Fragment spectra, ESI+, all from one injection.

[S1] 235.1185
  70.065 34 <C4H8N+>
  81.044 10 <C4H5N2+>
  82.052 21
  83.060 18 <C4H7N2+>
  93.045 11 <C5H5N2+>
  110.071 79 <C5H8N3+>
  162.103 12 <C9H12N3+ (C2H3NO2 lost)>
  166.061 12 <C7H8N3O2+ (C4H7N lost)>
  207.124 16 <C10H15N4O+ (CO lost)>
  235.119 100 <C11H15N4O2+ (precursor)>
What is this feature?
[M+H]+, C11H14N4O2, O=C1NC(Cc2cnc[nH]2)C(=O)N2CCCC12, Cyclo(his-pro) [level 2] Regioisomers cannot be ruled out by MS2. Belongs to Carboxylic acids and derivatives. Eluted at 112 s.

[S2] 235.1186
  70.065 34 <C4H8N+>
  81.044 9 <C4H5N2+>
  82.052 20
  83.060 18 <C4H7N2+>
  93.045 11 <C5H5N2+>
  110.071 81 <C5H8N3+>
  162.103 12 <C9H12N3+ (C2H3NO2 lost)>
  166.061 9 <C7H8N3O2+ (C4H7N lost)>
  207.124 14 <C10H15N4O+ (CO lost)>
  235.119 100 <C11H15N4O2+ (precursor)>
What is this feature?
C11H14N4O2, seen as [M+H]+. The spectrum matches Cyclo(his-pro), C1CCN2C(=O)C(Cc3cnc[nH]3)NC(=O)C12 (MSI level 2). Belongs to Organic acids and derivatives > Carboxylic acids and derivatives. Eluted at 112 s.

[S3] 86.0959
  56.049 51 <C3H6N+ (C2H6 lost)>
  57.057 100
  58.064 9 <C3H8N+ (C2H4 lost)>
  69.069 35 <C5H9+ (NH3 lost)>
  70.065 17 <C4H8N+ (CH4 lost)>
  71.073 15
  86.096 75 <C5H12N+ (precursor)>
Which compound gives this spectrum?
The ion is C5H12N+. May be an in-source fragment. Eluted at 113 s.

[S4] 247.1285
  69.069 7 <C5H9+>
  72.080 11 <C4H10N+>
  84.044 19 <C4H6NO+>
  86.096 100 <C5H12N+>
  87.099 4
  102.055 5 <C4H8NO2+>
  118.086 11 <C5H12NO2+>
  183.112 9 <C9H15N2O2+ (CH2O2 + H2O lost)>
Annotation?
Likely formula C10H18N2O5 ([M+H]+, ion C10H19N2O5+). Eluted at 113 s.
Candidates for C10H18N2O5 [M+H]+, with the chance of each: Ile-Asp, CCC(C)C(N)C(=O)NC(CC(=O)O)C(=O)O: 14%; Leu-Asp, CC(C)CC(N)C(=O)NC(CC(=O)O)C(=O)O: 12%; Asp-Ile, CCC(C)C(NC(=O)C(N)CC(=O)O)C(=O)O: 3%; not listed: 71%

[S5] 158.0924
  70.064 73 <C4H8N+ (C2H4N2O2 lost)>
  84.079 5
  85.076 5 <C4H9N2+ (C2H3NO2 lost)>
  95.060 5 <C5H7N2+ (CH5NO2 lost)>
  99.019 5 <C3H3N2O2+ (C3H9N lost)>
  112.087 100 <C5H10N3+ (CH2O2 lost)>
  116.070 8 <C5H10NO2+ (CH2N2 lost)>
  116.975 6
  141.065 10 <C6H9N2O2+ (NH3 lost)>
  158.093 66 <C6H12N3O2+ (precursor)>
Identity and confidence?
Likely formula C6H11N3O2 ([M+H]+, ion C6H12N3O2+). Likely class: Carboxylic acids and derivatives. Eluted at 113 s.
Candidates for C6H11N3O2 [M+H]+, with the chance of each: 2-amino-5-(cyanoamino)pentanoic acid, N#CNCCCC(N)C(=O)O: 30%; NC1=NCCCC(C(=O)O)N1: 23%; 2-amino-2-(propyliminomethylimino)acetic acid, CCCN=CN=C(N)C(=O)O: 4%; not listed: 43%

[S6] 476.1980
  72.080 37 <C4H10N+>
  84.044 31 <C4H6NO+>
  84.080 14 <C5H10N+>
  88.039 17 <C3H6NO2+>
  102.055 15 <C4H8NO2+>
  133.062 14 <C4H9N2O3+>
  187.108 100 <C8H15N2O3+>
  215.102 44 <C9H15N2O4+>
  227.066 33 <C9H11N2O5+>
  244.093 43 <C9H14N3O5+>
Annotation?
Likely formula C18H29N5O10 ([M+H]+, ion C18H30N5O10+). Likely class: Polypeptides. Eluted at 114 s.
Candidates for C18H29N5O10 [M+H]+, with the chance of each: CC(C)C(NC(=O)C(N)CC(=O)O)C(=O)NC(CCC(=O)O)C(=O)NC(CC(N)=O)C(=O)O (in silico): 20%; not listed: 80%

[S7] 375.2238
  69.070 18 <C5H9+>
  84.081 86 <C5H10N+>
  86.096 100 <C5H12N+>
  129.103 73 <C6H13N2O+>
  130.087 26 <C6H12NO2+>
  132.103 36 <C6H14NO2+>
  147.113 87 <C6H15N2O2+>
  201.123 84 <C9H17N2O3+>
  202.126 15
  260.196 13 <C12H26N3O3+>
Best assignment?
Likely formula C16H30N4O6 ([M+H]+, ion C16H31N4O6+). Likely class: Polypeptides. Eluted at 114 s.
Candidates for C16H30N4O6 [M+H]+, with the chance of each: aspartylisoleucyllysine, CCC(C)C(NC(=O)C(N)CC(=O)O)C(=O)NC(CCCCN)C(=O)O: 43%; not listed: 57%

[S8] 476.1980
  72.080 40 <C4H10N+>
  84.044 29 <C4H6NO+>
  102.055 21 <C4H8NO2+>
  133.062 21
  142.086 19 <C7H12NO2+>
  187.108 100 <C8H15N2O3+>
  215.103 37 <C9H15N2O4+>
  226.083 12 <C9H12N3O4+>
  227.067 32 <C9H11N2O5+>
  244.093 51 <C9H14N3O5+>
Which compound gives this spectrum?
Likely formula C18H29N5O10 ([M+H]+, ion C18H30N5O10+). Likely class: Polypeptides. Eluted at 114 s.
Candidates for C18H29N5O10 [M+H]+, with the chance of each: CC(C)C(NC(=O)C(N)CC(=O)O)C(=O)NC(CCC(=O)O)C(=O)NC(CC(N)=O)C(=O)O (in silico): 20%; not listed: 80%

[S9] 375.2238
  69.069 29 <C5H9+>
  70.029 13 <C3H4NO+>
  84.080 72 <C5H10N+>
  86.096 100 <C5H12N+>
  129.102 53 <C6H13N2O+>
  130.086 45 <C6H12NO2+>
  132.102 39 <C6H14NO2+>
  147.113 39 <C6H15N2O2+>
  201.123 72 <C9H17N2O3+>
  260.199 13
Best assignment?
Likely formula C16H30N4O6 ([M+H]+, ion C16H31N4O6+). Likely class: Polypeptides. Eluted at 114 s.
Candidates for C16H30N4O6 [M+H]+, with the chance of each: aspartylisoleucyllysine, CCC(C)C(NC(=O)C(N)CC(=O)O)C(=O)NC(CCCCN)C(=O)O: 43%; not listed: 57%

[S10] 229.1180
  55.054 10 <C4H7+>
  70.064 33 <C4H8N+>
  72.080 100 <C4H10N+>
  84.044 94 <C4H6NO+>
  86.096 5 <C5H12N+>
  118.086 31 <C5H12NO2+>
  149.069 5
  166.098 7
  183.114 20
  184.109 34
Best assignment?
The ion is C10H17N2O4+. Eluted at 115 s.
Candidates for C10H16N2O4 [M+H]+, with the chance of each: Pyroglutamylvaline, CC(C)C(NC(=O)C1CCC(=O)N1)C(=O)O: 29%; 3-(3,6-dioxo-5-propan-2-ylpiperazin-2-yl)propanoic acid, CC(C)C1NC(=O)C(CCC(=O)O)NC1=O: 7%; not listed: 64%

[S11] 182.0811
  65.038 16 <C5H5+>
  77.038 27 <C6H5+ phenyl>
  91.054 73 <C7H7+ benzyl/tropylium>
  95.050 18 <C6H7O+ (C3H5NO2 lost)>
  105.045 14
  107.049 15 <C7H7O+ hydroxybenzyl>
  119.049 47 <C8H7O+ (CH5NO2 lost)>
  123.044 73 <C7H7O2+ (C2H5NO lost)>
  136.076 100 <C8H10NO+ tyrosine immonium>
  147.044 16 <C9H7O2+ (H2O + NH3 lost)>
Annotation?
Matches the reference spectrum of Tyrosine. Formula C9H11NO3, ion [M+H]+, structure NC(Cc1ccc(O)cc1)C(=O)O. Belongs to Organic acids and derivatives / Carboxylic acids and derivatives. Eluted at 115 s.

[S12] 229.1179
  55.054 6 <C4H7+>
  56.050 7 <C3H6N+>
  70.065 12 <C4H8N+>
  72.080 74 <C4H10N+>
  84.044 100 <C4H6NO+>
  85.047 5
  118.087 38 <C5H12NO2+>
  183.113 22 <C9H15N2O2+ (CH2O2 lost)>
  184.108 26
Identity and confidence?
The ion is C10H17N2O4+. Likely class: Carboxylic acids and derivatives. Eluted at 116 s.
Candidates for C10H16N2O4 [M+H]+, with the chance of each: Pyroglutamylvaline, CC(C)C(NC(=O)C1CCC(=O)N1)C(=O)O: 29%; 3-(3,6-dioxo-5-propan-2-ylpiperazin-2-yl)propanoic acid, CC(C)C1NC(=O)C(CCC(=O)O)NC1=O: 7%; not listed: 64%

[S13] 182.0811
  65.038 17 <C5H5+>
  77.038 20 <C6H5+ phenyl>
  91.054 59 <C7H7+ benzyl/tropylium>
  95.049 20 <C6H7O+ (C3H5NO2 lost)>
  105.045 12
  107.050 14 <C7H7O+ hydroxybenzyl>
  119.049 34 <C8H7O+ (CH5NO2 lost)>
  123.044 64 <C7H7O2+ (C2H5NO lost)>
  136.076 100 <C8H10NO+ tyrosine immonium>
  147.044 16 <C9H7O2+ (H2O + NH3 lost)>
What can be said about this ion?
[M+H]+ of Tyrosine (C9H11NO3); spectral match. NC(Cc1ccc(O)cc1)C(=O)O A positional isomer or stereoisomer could give the same spectrum. Class: Organic acids and derivatives > Carboxylic acids and derivatives. Eluted at 116 s.

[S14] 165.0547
  51.023 10 <C4H3+>
  65.038 8 <C5H5+>
  77.039 26 <C6H5+ (C3H4O3 lost)>
  91.055 20 <C7H7+ (C2H2O3 lost)>
  95.050 45 <C6H7O+ (C3H2O2 lost)>
  103.055 6 <C8H7+ (CH2O3 lost)>
  105.044 17
  119.050 27 <C8H7O+ (CH2O2 lost)>
  123.044 100 <C7H7O2+ (C2H2O lost)>
  147.045 12 <C9H7O2+ (H2O lost)>
Identity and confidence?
The ion is C9H9O3+. Eluted at 116 s.

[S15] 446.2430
  56.049 10 <C3H6N+>
  70.065 72 <C4H8N+>
  84.080 20 <C5H10N+>
  104.053 10 <C4H10NS+>
  147.113 22 <C6H15N2O2+>
  175.090 13 <C7H15N2OS+>
  226.156 12 <C11H20N3O2+>
  244.166 100 <C11H22N3O3+>
  245.169 12
  446.243 15 <C19H36N5O5S+ (precursor)>
Which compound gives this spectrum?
Likely formula C19H35N5O5S ([M+H]+, ion C19H36N5O5S+). Likely class: Polypeptides. Eluted at 116 s.
Candidates for C19H35N5O5S [M+H]+, with the chance of each: CSCCC(N)C(=O)NC(C)C(=O)N1CCCC1C(=O)NC(CCCCN)C(=O)O (in silico): 23%; not listed: 77%

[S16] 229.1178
  70.064 5
  72.080 72 <C4H10N+>
  73.084 4
  84.044 100 <C4H6NO+>
  118.086 31 <C5H12NO2+>
  183.112 25
  184.109 8
Annotation?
The ion is C10H17N2O4+. Eluted at 116 s.
Candidates for C10H16N2O4 [M+H]+, with the chance of each: Pyroglutamylvaline, CC(C)C(NC(=O)C1CCC(=O)N1)C(=O)O: 29%; 3-(3,6-dioxo-5-propan-2-ylpiperazin-2-yl)propanoic acid, CC(C)C1NC(=O)C(CCC(=O)O)NC1=O: 7%; not listed: 64%

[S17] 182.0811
  65.038 15 <C5H5+>
  77.038 21 <C6H5+ phenyl>
  91.054 71 <C7H7+ benzyl/tropylium>
  95.049 19 <C6H7O+ (C3H5NO2 lost)>
  107.049 12 <C7H7O+ hydroxybenzyl>
  119.049 41 <C8H7O+ (CH5NO2 lost)>
  123.044 63 <C7H7O2+ (C2H5NO lost)>
  136.076 100 <C8H10NO+ tyrosine immonium>
  137.080 9
  147.044 18 <C9H7O2+ (H2O + NH3 lost)>
What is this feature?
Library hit: Tyrosine; C9H11NO3; [M+H]+; NC(Cc1ccc(O)cc1)C(=O)O. Eluted at 116 s.

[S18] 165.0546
  65.038 38 <C5H5+>
  77.038 37
  91.054 49 <C7H7+ (C2H2O3 lost)>
  95.050 91 <C6H7O+ (C3H2O2 lost)>
  105.044 17
  119.049 55 <C8H7O+ (CH2O2 lost)>
  123.044 100 <C7H7O2+ (C2H2O lost)>
  124.048 16
  137.058 11
  147.045 20
What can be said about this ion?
The ion is C9H9O3+. Eluted at 116 s.

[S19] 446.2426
  61.011 15 <C2H5S+>
  70.065 77 <C4H8N+>
  84.080 23 <C5H10N+>
  104.053 14 <C4H10NS+>
  129.103 10
  147.112 19 <C6H15N2O2+>
  175.090 13 <C7H15N2OS+>
  226.155 9 <C11H20N3O2+>
  244.165 100 <C11H22N3O3+>
  446.242 14 <C19H36N5O5S+ (precursor)>
Best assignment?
Likely formula C19H35N5O5S ([M+H]+, ion C19H36N5O5S+). Likely class: Polypeptides. Eluted at 117 s.
Candidates for C19H35N5O5S [M+H]+, with the chance of each: CSCCC(N)C(=O)NC(C)C(=O)N1CCCC1C(=O)NC(CCCCN)C(=O)O (in silico): 23%; not listed: 77%

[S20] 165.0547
  65.039 10 <C5H5+>
  77.038 44 <C6H5+ (C3H4O3 lost)>
  91.054 22 <C7H7+ (C2H2O3 lost)>
  95.049 48 <C6H7O+ (C3H2O2 lost)>
  103.055 9 <C8H7+ (CH2O3 lost)>
  105.044 9
  109.064 11 <C7H9O+ (C2O2 lost)>
  119.049 52 <C8H7O+ (CH2O2 lost)>
  123.044 100 <C7H7O2+ (C2H2O lost)>
  124.048 11
Best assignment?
The ion is C9H9O3+. Eluted at 117 s.

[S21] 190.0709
  56.050 6 <C3H6N+>
  57.035 7
  70.065 7
  84.044 100 <C4H6NO+>
  102.055 41 <C4H8NO2+ (C3H4O3 lost)>
  118.067 6
  127.086 7
  130.050 77 <C5H8NO3+ (C2H4O2 lost)>
  148.060 17
  171.091 7
What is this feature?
[M+H]+, C7H11NO5, CC(=O)NC(CCC(=O)O)C(=O)O, N-acetyl-dl-glutamic acid [level 2]. Class: Organic acids and derivatives / Carboxylic acids and derivatives. Eluted at 117 s.

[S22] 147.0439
  49.007 12 <C4H+ (C5H6O2 lost)>
  61.010 8
  62.015 19
  65.038 70 <C5H5+ (C4H2O2 lost)>
  74.015 10
  75.021 8
  83.061 7
  91.054 100 <C7H7+ (C2O2 lost)>
  117.057 8
  119.048 7
What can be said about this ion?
The ion is C9H7O2+. May be an in-source fragment. Eluted at 118 s.

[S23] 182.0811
  65.038 13 <C5H5+>
  77.038 15 <C6H5+ phenyl>
  91.054 49 <C7H7+ benzyl/tropylium>
  95.049 12 <C6H7O+ (C3H5NO2 lost)>
  107.049 13 <C7H7O+ hydroxybenzyl>
  119.049 38 <C8H7O+ (CH5NO2 lost)>
  123.044 62 <C7H7O2+ (C2H5NO lost)>
  136.076 100 <C8H10NO+ tyrosine immonium>
  147.044 16 <C9H7O2+ (H2O + NH3 lost)>
  165.055 11 <C9H9O3+ (NH3 lost)>
Identity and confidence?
[M+H]+ of Tyrosine (C9H11NO3); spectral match. NC(Cc1ccc(O)cc1)C(=O)O. (Carboxylic acids and derivatives). Eluted at 118 s.

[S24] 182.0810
  65.038 18 <C5H5+>
  77.038 23 <C6H5+ phenyl>
  91.054 66 <C7H7+ benzyl/tropylium>
  95.049 15 <C6H7O+ (C3H5NO2 lost)>
  105.045 11
  107.049 14 <C7H7O+ hydroxybenzyl>
  119.049 41 <C8H7O+ (CH5NO2 lost)>
  123.044 63 <C7H7O2+ (C2H5NO lost)>
  136.076 100 <C8H10NO+ tyrosine immonium>
  147.044 14 <C9H7O2+ (H2O + NH3 lost)>
Which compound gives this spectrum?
C9H11NO3, seen as [M+H]+. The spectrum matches Tyrosine, NC(Cc1ccc(O)cc1)C(=O)O (MSI level 2). Belongs to Organic acids and derivatives / Carboxylic acids and derivatives. Eluted at 118 s.

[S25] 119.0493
  50.015 8
  59.073 6
  63.023 6 <C5H3+ (C3H4O lost)>
  65.038 35 <C5H5+ (C3H2O lost)>
  72.080 4
  91.055 100 <C7H7+ (CO lost)>
  119.051 11
Annotation?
The ion is C8H7O+. Co-elutes with S20, which gives this ion as a fragment: possibly formed in the source. Eluted at 119 s.

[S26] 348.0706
  70.064 4
  91.055 7
  95.049 5
  98.985 12
  119.036 10 <C5H3N4+>
  123.044 6
  136.062 100 <C5H6N5+>
  137.065 5
  165.055 10
  182.081 11
What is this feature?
[M+H]+ of C10H14N5O7P. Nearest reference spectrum 3'-AMP, Nc1ncnc2c1ncn2C1OC(CO)C(OP(=O)(O)O)C1O; the fit is partial, so an isomer is as likely. Compound class: Nucleosides, nucleotides, and analogues / Ribonucleoside 3'-phosphates. Eluted at 120 s.

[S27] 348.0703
  85.028 5 <C4H5O2+>
  98.984 6 <H4O4P+>
  119.036 5 <C5H3N4+>
  136.062 100 <C5H6N5+>
  165.054 14
  182.081 14
Identity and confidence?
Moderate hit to 3'-AMP, Nc1ncnc2c1ncn2C1OC(CO)C(OP(=O)(O)O)C1O; C10H14N5O7P as [M+H]+. The formula is firmer than the structure. The spectrum does not separate it from adenosine 5'-monophosphate (Nc1ncnc2c1ncn2C1OC(COP(=O)(O)O)C(O)C1O). Eluted at 121 s.

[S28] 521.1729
  56.049 13 <C3H6N+>
  84.044 100 <C4H6NO+>
  102.055 62 <C4H8NO2+>
  130.049 8
  199.074 7
  217.081 25 <C8H13N2O5+>
  241.082 8 <C10H13N2O5+>
  245.077 39 <C9H13N2O6+>
  259.092 35 <C10H15N2O6+>
  277.105 14 <C10H17N2O7+>
Best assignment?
Likely formula C19H28N4O13 ([M+H]+, ion C19H29N4O13+). Eluted at 121 s.
Candidates for C19H28N4O13 [M+H]+, with the chance of each: NC(CC(=O)O)C(=O)NC(CCC(=O)O)C(=O)NC(CCC(=O)O)C(=O)NC(CCC(=O)O)C(=O)O (in silico): 7%; NC(CC(=O)NC(CCC(=O)O)C(=O)NC(CCC(=O)O)C(=O)NC(CCC(=O)O)C(=O)O)C(=O)O (in silico): 3%; not listed: 90%

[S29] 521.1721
  56.049 13 <C3H6N+>
  84.044 100 <C4H6NO+>
  102.055 44 <C4H8NO2+>
  130.050 28 <C5H8NO3+>
  148.062 22 <C8H8N2O+•>
  199.072 11 <C8H11N2O4+>
  217.083 24
  241.084 14 <C13H11N3O2+•>
  245.077 41 <C9H13N2O6+>
  259.092 38 <C10H15N2O6+>
Identity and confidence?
Likely formula C19H28N4O13 ([M+H]+, ion C19H29N4O13+). Eluted at 122 s.
Candidates for C19H28N4O13 [M+H]+, with the chance of each: NC(CC(=O)O)C(=O)NC(CCC(=O)O)C(=O)NC(CCC(=O)O)C(=O)NC(CCC(=O)O)C(=O)O (in silico): 7%; NC(CC(=O)NC(CCC(=O)O)C(=O)NC(CCC(=O)O)C(=O)NC(CCC(=O)O)C(=O)O)C(=O)O (in silico): 3%; not listed: 90%

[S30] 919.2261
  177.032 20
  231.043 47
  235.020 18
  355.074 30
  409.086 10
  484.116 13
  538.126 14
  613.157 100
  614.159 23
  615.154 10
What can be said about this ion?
Unknown. Eluted at 124 s.

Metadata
Sample origin: Pseudomonas aeruginosa
Acquired on: timsTOF Pro
Preparation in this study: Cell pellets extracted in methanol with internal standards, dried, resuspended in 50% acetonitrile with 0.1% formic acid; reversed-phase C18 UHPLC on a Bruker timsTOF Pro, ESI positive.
Time: grown to OD600 about 2
Method: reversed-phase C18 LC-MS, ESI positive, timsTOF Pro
Material: bacterial cell pellet
Strain: isolate ESP088
Medium: LB medium
Extract: methanol
Title: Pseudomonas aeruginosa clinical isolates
